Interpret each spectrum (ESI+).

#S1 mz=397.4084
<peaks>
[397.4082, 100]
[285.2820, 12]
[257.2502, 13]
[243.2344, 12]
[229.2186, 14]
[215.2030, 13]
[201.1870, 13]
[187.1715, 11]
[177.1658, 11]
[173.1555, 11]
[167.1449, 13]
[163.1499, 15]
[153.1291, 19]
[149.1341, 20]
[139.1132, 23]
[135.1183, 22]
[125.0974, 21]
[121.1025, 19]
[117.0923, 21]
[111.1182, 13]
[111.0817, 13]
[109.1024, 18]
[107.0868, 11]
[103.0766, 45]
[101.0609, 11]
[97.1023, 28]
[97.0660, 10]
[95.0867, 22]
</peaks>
Ion formula probably C26H53O2+. Class: Fatty Acyls. Confidence 0.85. Eluted at 4048 s.
Assigned peaks: 95.0867: C7H11+; 97.0660: C6H9O+; 97.1023: C7H13+; 101.0609: C5H9O2+; 103.0766: C5H11O2+; 107.0868: C8H11+; 109.1024: C8H13+; 111.0817: C7H11O+; 111.1182: C8H15+; 117.0923: C6H13O2+; 121.1025: C9H13+; 125.0974: C8H13O+; 135.1183: C10H15+; 139.1132: C9H15O+; 149.1341: C11H17+; 153.1291: C10H17O+; 163.1499: C12H19+; 167.1449: C11H19O+; 173.1555: C10H21O2+; 177.1658: C13H21+; 187.1715: C11H23O2+; 201.1870: C12H25O2+; 215.2030: C13H27O2+; 229.2186: C14H29O2+; 243.2344: C15H31O2+; 257.2502: C16H33O2+; 285.2820: C18H37O2+; 397.4082: C26H53O2+ (precursor)

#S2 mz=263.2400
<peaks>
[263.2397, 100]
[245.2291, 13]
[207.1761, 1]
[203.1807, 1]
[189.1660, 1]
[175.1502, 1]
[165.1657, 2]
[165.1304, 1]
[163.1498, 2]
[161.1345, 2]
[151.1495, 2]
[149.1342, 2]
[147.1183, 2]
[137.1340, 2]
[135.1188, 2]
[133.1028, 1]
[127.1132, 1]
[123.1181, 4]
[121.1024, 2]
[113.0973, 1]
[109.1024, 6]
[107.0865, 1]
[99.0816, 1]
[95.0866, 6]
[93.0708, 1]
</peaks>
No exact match. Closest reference: FA 14:1 ([M+H-H2O]+ 209.1900), shifted by +54.0470 (+C4H6). That gives C18H31O+. The scaffold is a hypothesis. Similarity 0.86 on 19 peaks. Eluted at 4837 s.
Assigned peaks: 93.0708: C7H9+; 95.0866: C7H11+; 99.0816: C6H11O+; 107.0865: C8H11+; 109.1024: C8H13+; 113.0973: C7H13O+; 121.1024: C9H13+; 123.1181: C9H15+; 127.1132: C8H15O+; 133.1028: C10H13+; 135.1188: C10H15+; 137.1340: C10H17+; 147.1183: C11H15+; 149.1342: C11H17+; 151.1495: C11H19+; 161.1345: C12H17+; 163.1498: C12H19+; 165.1304: C11H17O+ (loss of C7H14); 165.1657: C12H21+ (loss of C6H10O); 175.1502: C13H19+ (loss of C5H12O); 189.1660: C14H21+ (loss of C4H10O); 203.1807: C15H23+ (loss of C3H8O); 207.1761: C14H23O+ (loss of C4H8); 245.2291: C18H29+ (loss of H2O); 263.2397: C18H31O+ (precursor)

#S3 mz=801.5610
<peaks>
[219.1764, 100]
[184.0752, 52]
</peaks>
Not annotated. Eluted at 4410 s.

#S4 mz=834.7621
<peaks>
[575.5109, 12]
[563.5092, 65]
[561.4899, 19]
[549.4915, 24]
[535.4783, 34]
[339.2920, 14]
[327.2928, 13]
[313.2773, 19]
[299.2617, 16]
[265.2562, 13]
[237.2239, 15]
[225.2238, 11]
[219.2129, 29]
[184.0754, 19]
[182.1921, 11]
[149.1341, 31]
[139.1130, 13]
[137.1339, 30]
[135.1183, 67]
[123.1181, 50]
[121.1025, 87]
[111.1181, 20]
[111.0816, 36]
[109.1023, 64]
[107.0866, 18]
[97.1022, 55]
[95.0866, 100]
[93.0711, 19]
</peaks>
Level 3: TG 49:2 | C52H96O6 | [M+NH4]+. Eluted at 4430 s.
Assigned peaks: 93.0711: C7H9+; 95.0866: C7H11+; 97.1022: C7H13+; 107.0866: C8H11+; 109.1023: C8H13+; 111.0816: C7H11O+; 111.1181: C8H15+; 121.1025: C9H13+; 123.1181: C9H15+; 135.1183: C10H15+; 137.1339: C10H17+; 139.1130: C9H15O+; 149.1341: C11H17+; 182.1921: C12H24N+; 219.2129: C16H27+; 225.2238: C15H29O+; 237.2239: C16H29O+; 265.2562: C18H33O+; 299.2617: C18H35O3+; 313.2773: C19H37O3+; 327.2928: C20H39O3+; 339.2920: C21H39O3+; 535.4783: C34H63O4+; 549.4915: C35H65O4+; 561.4899: C36H65O4+; 563.5092: C36H67O4+; 575.5109: C37H67O4+

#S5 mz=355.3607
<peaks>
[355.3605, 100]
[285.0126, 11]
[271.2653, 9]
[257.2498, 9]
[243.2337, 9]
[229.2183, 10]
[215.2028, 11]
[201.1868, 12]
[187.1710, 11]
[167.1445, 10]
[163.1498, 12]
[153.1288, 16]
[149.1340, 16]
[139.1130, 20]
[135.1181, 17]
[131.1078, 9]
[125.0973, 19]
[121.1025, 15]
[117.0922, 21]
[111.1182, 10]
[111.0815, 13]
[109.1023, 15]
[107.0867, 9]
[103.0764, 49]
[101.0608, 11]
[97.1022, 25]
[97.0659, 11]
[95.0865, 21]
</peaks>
The ion is C23H47O2+. Class: Fatty Acyls. Confidence 0.99. Eluted at 3849 s.
Assigned peaks: 95.0865: C7H11+; 97.0659: C6H9O+; 97.1022: C7H13+; 101.0608: C5H9O2+; 103.0764: C5H11O2+; 107.0867: C8H11+; 109.1023: C8H13+; 111.0815: C7H11O+; 111.1182: C8H15+; 117.0922: C6H13O2+; 121.1025: C9H13+; 125.0973: C8H13O+; 131.1078: C7H15O2+; 135.1181: C10H15+; 139.1130: C9H15O+; 149.1340: C11H17+; 153.1288: C10H17O+; 163.1498: C12H19+; 167.1445: C11H19O+; 187.1710: C11H23O2+; 201.1868: C12H25O2+; 215.2028: C13H27O2+; 229.2183: C14H29O2+; 243.2337: C15H31O2+; 257.2498: C16H33O2+ (loss of C7H14); 271.2653: C17H35O2+ (loss of C6H12); 355.3605: C23H47O2+ (precursor)

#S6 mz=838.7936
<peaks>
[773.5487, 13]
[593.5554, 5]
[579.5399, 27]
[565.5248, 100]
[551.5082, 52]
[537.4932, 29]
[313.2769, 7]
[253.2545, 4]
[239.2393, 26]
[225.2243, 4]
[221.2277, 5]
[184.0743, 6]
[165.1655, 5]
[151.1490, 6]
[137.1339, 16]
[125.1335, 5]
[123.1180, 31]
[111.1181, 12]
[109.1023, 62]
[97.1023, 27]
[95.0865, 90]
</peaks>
Lipid: TG 49:0 (C52H100O6, [M+NH4]+). Eluted at 4492 s.
Assigned peaks: 95.0865: C7H11+; 97.1023: C7H13+; 109.1023: C8H13+; 111.1181: C8H15+; 123.1180: C9H15+; 125.1335: C9H17+; 137.1339: C10H17+; 151.1490: C11H19+; 165.1655: C12H21+; 221.2277: C16H29+; 225.2243: C15H29O+; 239.2393: C16H31O+; 253.2545: C17H33O+; 313.2769: C19H37O3+; 537.4932: C34H65O4+; 551.5082: C35H67O4+; 565.5248: C36H69O4+; 579.5399: C37H71O4+; 593.5554: C38H73O4+

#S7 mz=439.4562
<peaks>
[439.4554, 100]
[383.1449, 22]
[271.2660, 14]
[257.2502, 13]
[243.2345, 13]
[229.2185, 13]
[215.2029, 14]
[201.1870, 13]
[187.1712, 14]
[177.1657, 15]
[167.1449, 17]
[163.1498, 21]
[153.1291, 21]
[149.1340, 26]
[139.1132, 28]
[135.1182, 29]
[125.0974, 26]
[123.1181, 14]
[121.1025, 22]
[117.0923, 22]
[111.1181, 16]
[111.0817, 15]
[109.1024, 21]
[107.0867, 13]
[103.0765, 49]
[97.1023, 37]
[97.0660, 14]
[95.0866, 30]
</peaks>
Ion C29H59O2+, likely [M+H]+ of C29H58O2; structure open. Class: Fatty Acyls. Confidence 0.95. Eluted at 4199 s.
Ranked candidates for C29H58O2 [M+H]+: Methyl octacosanoate, CCCCCCCCCCCCCCCCCCCCCCCCCCCC(=O)OC: 0.24; ethyl heptacosanoate, CCCCCCCCCCCCCCCCCCCCCCCCCCC(=O)OCC: 0.04; pentyl tetracosanoate, CCCCCCCCCCCCCCCCCCCCCCCC(=O)OCCCCC: 0.04; none of these: 0.68
Assigned peaks: 95.0866: C7H11+; 97.0660: C6H9O+; 97.1023: C7H13+; 103.0765: C5H11O2+; 107.0867: C8H11+; 109.1024: C8H13+; 111.0817: C7H11O+; 111.1181: C8H15+; 117.0923: C6H13O2+; 121.1025: C9H13+; 123.1181: C9H15+; 125.0974: C8H13O+; 135.1182: C10H15+; 139.1132: C9H15O+; 149.1340: C11H17+; 153.1291: C10H17O+; 163.1498: C12H19+; 167.1449: C11H19O+; 177.1657: C13H21+; 187.1712: C11H23O2+; 201.1870: C12H25O2+; 215.2029: C13H27O2+; 229.2185: C14H29O2+; 243.2345: C15H31O2+; 257.2502: C16H33O2+; 271.2660: C17H35O2+; 439.4554: C29H59O2+ (precursor)

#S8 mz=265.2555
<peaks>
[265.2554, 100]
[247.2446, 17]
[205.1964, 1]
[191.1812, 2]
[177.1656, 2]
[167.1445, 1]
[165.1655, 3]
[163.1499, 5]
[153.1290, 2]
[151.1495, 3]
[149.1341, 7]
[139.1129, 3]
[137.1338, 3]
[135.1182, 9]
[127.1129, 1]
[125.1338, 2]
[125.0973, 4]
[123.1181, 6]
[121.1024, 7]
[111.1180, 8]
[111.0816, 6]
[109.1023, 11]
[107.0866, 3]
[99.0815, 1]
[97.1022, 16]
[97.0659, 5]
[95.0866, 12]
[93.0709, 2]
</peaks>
The ion is C18H33O+. Class: Fatty Acyls. Confidence 1.00. Eluted at 4343 s.
Assigned peaks: 93.0709: C7H9+; 95.0866: C7H11+; 97.0659: C6H9O+; 97.1022: C7H13+; 99.0815: C6H11O+; 107.0866: C8H11+; 109.1023: C8H13+; 111.0816: C7H11O+; 111.1180: C8H15+; 121.1024: C9H13+; 123.1181: C9H15+; 125.0973: C8H13O+; 125.1338: C9H17+; 127.1129: C8H15O+; 135.1182: C10H15+; 137.1338: C10H17+; 139.1129: C9H15O+; 149.1341: C11H17+; 151.1495: C11H19+; 153.1290: C10H17O+; 163.1499: C12H19+; 165.1655: C12H21+; 167.1445: C11H19O+ (loss of C7H14); 177.1656: C13H21+ (loss of C5H12O); 191.1812: C14H23+ (loss of C4H10O); 205.1964: C15H25+ (loss of C3H8O); 247.2446: C18H31+ (loss of H2O); 265.2554: C18H33O+ (precursor)

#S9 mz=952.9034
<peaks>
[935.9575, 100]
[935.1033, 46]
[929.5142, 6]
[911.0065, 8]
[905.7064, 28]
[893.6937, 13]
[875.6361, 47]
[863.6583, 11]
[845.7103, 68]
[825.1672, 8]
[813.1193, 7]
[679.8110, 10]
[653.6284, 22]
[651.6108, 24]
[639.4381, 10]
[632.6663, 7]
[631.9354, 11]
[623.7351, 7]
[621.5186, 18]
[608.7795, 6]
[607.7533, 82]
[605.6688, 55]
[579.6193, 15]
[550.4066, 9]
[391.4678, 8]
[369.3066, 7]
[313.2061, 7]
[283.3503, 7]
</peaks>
No confident match or formula. Eluted at 4492 s.

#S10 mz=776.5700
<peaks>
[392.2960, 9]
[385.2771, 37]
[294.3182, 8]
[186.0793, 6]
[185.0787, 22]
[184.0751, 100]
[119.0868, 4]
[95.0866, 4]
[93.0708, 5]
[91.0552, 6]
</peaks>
The ion is C45H79NO7P+. Class: Glycerophospholipids. Confidence 0.99. Eluted at 3930 s.
Assigned peaks: 91.0552: C7H7+; 93.0708: C7H9+; 95.0866: C7H11+; 119.0868: C9H11+; 184.0751: C5H15NO4P+; 294.3182: C20H40N+

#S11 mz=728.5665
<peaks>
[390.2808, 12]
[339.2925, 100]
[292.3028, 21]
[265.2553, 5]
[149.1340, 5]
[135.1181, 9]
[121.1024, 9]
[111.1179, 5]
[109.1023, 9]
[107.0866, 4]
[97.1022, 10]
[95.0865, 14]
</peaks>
Ion C41H79NO7P+, likely [M+H]+ of C41H78NO7P; structure open. Class: Glycerophospholipids. Confidence 0.94. Eluted at 3940 s.
Assigned peaks: 95.0865: C7H11+; 97.1022: C7H13+; 107.0866: C8H11+; 109.1023: C8H13+; 111.1179: C8H15+; 121.1024: C9H13+; 135.1181: C10H15+; 149.1340: C11H17+; 265.2553: C18H33O+; 292.3028: C20H38N+; 339.2925: C21H39O3+

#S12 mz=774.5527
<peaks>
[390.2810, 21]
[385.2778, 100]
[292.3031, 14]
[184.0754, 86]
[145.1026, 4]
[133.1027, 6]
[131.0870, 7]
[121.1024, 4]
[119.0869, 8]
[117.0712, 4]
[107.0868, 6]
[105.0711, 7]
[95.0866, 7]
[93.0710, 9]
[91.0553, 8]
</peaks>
The ion is C45H77NO7P+. Class: Glycerophospholipids. Confidence 0.99. Eluted at 3794 s.
Assigned peaks: 91.0553: C7H7+; 93.0710: C7H9+; 95.0866: C7H11+; 105.0711: C8H9+; 107.0868: C8H11+; 117.0712: C9H9+; 119.0869: C9H11+; 121.1024: C9H13+; 131.0870: C10H11+; 133.1027: C10H13+; 145.1026: C11H13+; 184.0754: C5H15NO4P+; 292.3031: C20H38N+

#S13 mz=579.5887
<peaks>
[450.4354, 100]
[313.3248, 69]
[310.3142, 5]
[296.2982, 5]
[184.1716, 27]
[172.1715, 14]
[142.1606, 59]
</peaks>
Ion C37H75N2O2+, likely [M+H]+ of C37H74N2O2; structure open. Class: Fatty Acyls. Confidence 0.95. Eluted at 3994 s.
Assigned peaks: 142.1606: C9H20N+; 172.1715: C10H22NO+; 184.1716: C11H22NO+; 296.2982: C19H38NO+; 310.3142: C20H40NO+; 313.3248: C19H41N2O+; 450.4354: C29H56NO2+

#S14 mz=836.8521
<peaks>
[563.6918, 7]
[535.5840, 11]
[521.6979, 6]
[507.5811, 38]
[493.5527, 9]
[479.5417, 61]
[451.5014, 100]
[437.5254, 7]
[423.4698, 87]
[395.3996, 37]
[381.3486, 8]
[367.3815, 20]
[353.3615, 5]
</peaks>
Unknown. Eluted at 4631 s.

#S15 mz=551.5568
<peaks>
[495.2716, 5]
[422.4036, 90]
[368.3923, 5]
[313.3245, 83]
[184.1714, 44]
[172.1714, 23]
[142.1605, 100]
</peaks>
Ion C35H71N2O2+, likely [M+H]+ of C35H70N2O2; structure open. Class: Fatty Acyls. Confidence 0.99. Eluted at 3869 s.
Assigned peaks: 142.1605: C9H20N+; 172.1714: C10H22NO+; 184.1714: C11H22NO+; 313.3245: C19H41N2O+; 368.3923: C24H50NO+; 422.4036: C27H52NO2+

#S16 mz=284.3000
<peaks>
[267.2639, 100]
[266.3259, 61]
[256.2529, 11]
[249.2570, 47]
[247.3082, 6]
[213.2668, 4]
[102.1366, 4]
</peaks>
No annotation. Eluted at 4663 s.

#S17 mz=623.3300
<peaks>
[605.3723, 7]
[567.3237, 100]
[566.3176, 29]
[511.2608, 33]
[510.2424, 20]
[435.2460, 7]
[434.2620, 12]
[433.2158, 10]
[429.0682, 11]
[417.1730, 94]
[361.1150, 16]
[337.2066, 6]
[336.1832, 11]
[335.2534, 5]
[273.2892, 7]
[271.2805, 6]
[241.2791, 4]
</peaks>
Ion C35H40FN8O2+; neutral C35H39FN8O2, RDBE 20; structure open. Eluted at 4945 s.

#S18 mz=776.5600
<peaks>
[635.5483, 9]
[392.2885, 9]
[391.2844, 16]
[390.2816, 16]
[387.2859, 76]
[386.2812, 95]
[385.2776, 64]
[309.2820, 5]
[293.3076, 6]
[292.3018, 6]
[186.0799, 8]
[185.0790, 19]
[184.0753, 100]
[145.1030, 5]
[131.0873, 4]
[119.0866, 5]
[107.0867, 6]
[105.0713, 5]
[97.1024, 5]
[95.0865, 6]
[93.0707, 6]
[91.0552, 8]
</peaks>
The ion is best explained as C45H79NO7P+. Eluted at 3808 s.
Assigned peaks: 91.0552: C7H7+; 93.0707: C7H9+; 95.0865: C7H11+; 97.1024: C7H13+; 105.0713: C8H9+; 107.0867: C8H11+; 119.0866: C9H11+; 131.0873: C10H11+; 145.1030: C11H13+; 184.0753: C5H15NO4P+; 292.3018: C20H38N+; 309.2820: C20H37O2+; 635.5483: C43H71O3+

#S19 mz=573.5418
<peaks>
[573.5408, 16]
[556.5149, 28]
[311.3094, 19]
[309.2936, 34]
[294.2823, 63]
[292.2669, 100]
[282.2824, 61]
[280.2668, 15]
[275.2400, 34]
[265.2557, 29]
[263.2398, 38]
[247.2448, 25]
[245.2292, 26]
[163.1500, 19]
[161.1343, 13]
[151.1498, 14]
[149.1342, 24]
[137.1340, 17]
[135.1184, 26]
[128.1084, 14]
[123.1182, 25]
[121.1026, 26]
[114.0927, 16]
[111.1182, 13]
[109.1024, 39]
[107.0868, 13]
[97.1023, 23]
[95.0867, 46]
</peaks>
Ion C37H69N2O2+, likely [M+H]+ of C37H68N2O2; structure open. Class: Fatty Acyls. Confidence 0.93. Eluted at 3912 s.
Ranked candidates for C37H68N2O2 [M+H]+: CCCCCC=CCC=CCCCCCCCC(=O)NCNC(=O)CCCCCCCC=CCCCCCCCC (in silico): 0.21; none of these: 0.79
Assigned peaks: 95.0867: C7H11+; 97.1023: C7H13+; 107.0868: C8H11+; 109.1024: C8H13+; 111.1182: C8H15+; 114.0927: C6H12NO+; 121.1026: C9H13+; 123.1182: C9H15+; 128.1084: C7H14NO+; 135.1184: C10H15+; 137.1340: C10H17+; 149.1342: C11H17+; 151.1498: C11H19+; 161.1343: C12H17+; 163.1500: C12H19+; 245.2292: C18H29+; 247.2448: C18H31+; 263.2398: C18H31O+; 265.2557: C18H33O+; 275.2400: C19H31O+; 280.2668: C18H34NO+; 282.2824: C18H36NO+; 292.2669: C19H34NO+; 294.2823: C19H36NO+; 309.2936: C19H37N2O+; 311.3094: C19H39N2O+; 556.5149: C37H66NO2+ (loss of NH3); 573.5408: C37H69N2O2+ (precursor)

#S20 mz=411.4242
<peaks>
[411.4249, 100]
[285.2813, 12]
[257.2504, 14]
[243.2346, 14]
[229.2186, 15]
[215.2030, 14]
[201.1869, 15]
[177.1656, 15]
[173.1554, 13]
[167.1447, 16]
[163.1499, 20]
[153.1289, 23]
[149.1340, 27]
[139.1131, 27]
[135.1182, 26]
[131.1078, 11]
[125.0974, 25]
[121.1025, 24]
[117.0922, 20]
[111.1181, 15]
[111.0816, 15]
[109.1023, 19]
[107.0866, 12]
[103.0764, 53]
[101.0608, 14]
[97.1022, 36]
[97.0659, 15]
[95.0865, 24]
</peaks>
Ion C27H55O2+, likely [M+H]+ of C27H54O2; structure open. Class: Fatty Acyls. Confidence 0.91. Eluted at 4109 s.
Ranked candidates for C27H54O2 [M+H]+: Methyl hexacosanoate, CCCCCCCCCCCCCCCCCCCCCCCCCC(=O)OC: 0.33; 3-methylbutyl docosanoate, CCCCCCCCCCCCCCCCCCCCCC(=O)OCCC(C)C: 0.03; none of these: 0.64
Assigned peaks: 95.0865: C7H11+; 97.0659: C6H9O+; 97.1022: C7H13+; 101.0608: C5H9O2+; 103.0764: C5H11O2+; 107.0866: C8H11+; 109.1023: C8H13+; 111.0816: C7H11O+; 111.1181: C8H15+; 117.0922: C6H13O2+; 121.1025: C9H13+; 125.0974: C8H13O+; 131.1078: C7H15O2+; 135.1182: C10H15+; 139.1131: C9H15O+; 149.1340: C11H17+; 153.1289: C10H17O+; 163.1499: C12H19+; 167.1447: C11H19O+; 173.1554: C10H21O2+; 177.1656: C13H21+; 201.1869: C12H25O2+; 215.2030: C13H27O2+; 229.2186: C14H29O2+; 243.2346: C15H31O2+; 257.2504: C16H33O2+; 285.2813: C18H37O2+; 411.4249: C27H55O2+ (precursor)

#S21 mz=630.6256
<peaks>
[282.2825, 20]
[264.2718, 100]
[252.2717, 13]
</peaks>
Head-group and chain ions give ceramide: Cer 18:1;O2/24:1, C42H81NO3, [M+H-H2O]+. Double-bond positions are not determined. Eluted at 4157 s.
Assigned peaks: 252.2717: C17H34N+; 264.2718: C18H34N+; 282.2825: C18H36NO+

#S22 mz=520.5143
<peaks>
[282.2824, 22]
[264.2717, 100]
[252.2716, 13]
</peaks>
ceramide; Cer 18:1;O2/16:0; C34H67NO3; [M+H-H2O]+. Eluted at 3834 s.
Assigned peaks: 252.2716: C17H34N+; 264.2717: C18H34N+; 282.2824: C18H36NO+

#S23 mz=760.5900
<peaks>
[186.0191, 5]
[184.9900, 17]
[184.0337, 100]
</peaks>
The ion is C42H83NO8P+. Class: Glycerophospholipids. Confidence 0.92. Eluted at 3762 s.

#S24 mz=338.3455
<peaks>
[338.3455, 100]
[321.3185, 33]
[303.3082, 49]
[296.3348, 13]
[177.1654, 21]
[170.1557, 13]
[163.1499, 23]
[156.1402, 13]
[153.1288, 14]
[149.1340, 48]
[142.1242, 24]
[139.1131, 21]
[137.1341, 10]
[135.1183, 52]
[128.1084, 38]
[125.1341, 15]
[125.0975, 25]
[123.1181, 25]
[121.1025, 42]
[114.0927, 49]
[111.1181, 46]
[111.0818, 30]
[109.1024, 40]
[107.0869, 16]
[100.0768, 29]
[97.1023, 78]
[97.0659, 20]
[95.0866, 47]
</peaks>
Lipid FA 22:1 amide (C22H43NO, [M+H]+); chains and positions are not fixed. Confidence 0.97. Eluted at 4902 s.
Assigned peaks: 95.0866: C7H11+; 97.0659: C6H9O+; 97.1023: C7H13+; 100.0768: C5H10NO+; 107.0869: C8H11+; 109.1024: C8H13+; 111.0818: C7H11O+; 111.1181: C8H15+; 114.0927: C6H12NO+; 121.1025: C9H13+; 123.1181: C9H15+; 125.0975: C8H13O+; 125.1341: C9H17+; 128.1084: C7H14NO+; 135.1183: C10H15+; 137.1341: C10H17+; 139.1131: C9H15O+; 142.1242: C8H16NO+; 149.1340: C11H17+; 153.1288: C10H17O+; 156.1402: C9H18NO+; 163.1499: C12H19+; 170.1557: C10H20NO+; 177.1654: C13H21+; 296.3348: C20H42N+ (loss of C2H2O); 303.3082: C22H39+ (loss of H2O + NH3); 321.3185: C22H41O+ (loss of NH3); 338.3455: C22H44NO+ (precursor)

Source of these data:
Organism: Mus musculus
MS platform: LTQ Orbitrap Velos
Preparation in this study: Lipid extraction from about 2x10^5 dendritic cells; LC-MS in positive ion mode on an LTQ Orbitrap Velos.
Time: 0 h
Method: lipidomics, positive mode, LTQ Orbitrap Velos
Material: dendritic cells
Treatment: untreated
Data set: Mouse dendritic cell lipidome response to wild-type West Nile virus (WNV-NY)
Keywords: omics, proteomics, West Nile virus
Repository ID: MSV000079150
